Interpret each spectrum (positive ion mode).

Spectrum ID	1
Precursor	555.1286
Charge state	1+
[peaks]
92.0295: 147; 121.0285: 127 <C7H5O2+>; 153.0183: 165 <C7H5O4+>; 171.0296: 130 <C7H7O5+>; 403.1175: 360 <C24H19O6+>; 555.1281: 999 <precursor>
Call: Ion C31H23O10+, likely [M+H]+ of C31H22O10; structure open. Class: Flavonoids. Estimated probability 0.99.

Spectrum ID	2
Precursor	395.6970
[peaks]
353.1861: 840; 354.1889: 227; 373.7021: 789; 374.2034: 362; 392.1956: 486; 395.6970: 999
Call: No confident match or formula.

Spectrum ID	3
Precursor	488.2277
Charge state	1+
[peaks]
70.0658: 999 <C4H8N+>; 303.1591: 238 <C18H23O4+>; 331.1544: 406 <C19H23O5+>; 428.2068: 574 <C24H30NO6+>; 470.2170: 501 <C26H32NO7+>; 488.2272: 645 <precursor>
Call: The ion is C26H34NO8+. Estimated probability 0.93.

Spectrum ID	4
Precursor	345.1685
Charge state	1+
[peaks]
55.0548: 244 <C4H7+>; 79.0213: 60; 83.0492: 999 <C5H7O+>; 143.0848: 20; 145.1007: 15; 156.0932: 15; 171.1167: 25; 173.0957: 27; 179.1061: 19; 181.1010: 19
199.1107: 93; 209.0953: 17; 227.1054: 87; 245.1161: 160
Call: The ion is C20H25O5+. Class: Prenol lipids. Estimated probability 0.91.

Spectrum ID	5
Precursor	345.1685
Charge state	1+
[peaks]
55.0548: 209 <C4H7+>; 79.0214: 258; 83.0492: 999 <C5H7O+>; 143.0853: 17; 145.1011: 17; 157.1010: 29; 171.1161: 29; 173.0952: 40 <C12H13O+>; 179.1060: 70 <C11H15O2+>; 181.1011: 20
199.1108: 93 <C14H15O+>; 227.1054: 88; 245.1162: 180; 267.1573: 36
Call: Ion C20H25O5+, likely [M+H]+ of C20H24O5; structure open. Class: Prenol lipids. Estimated probability 0.90.
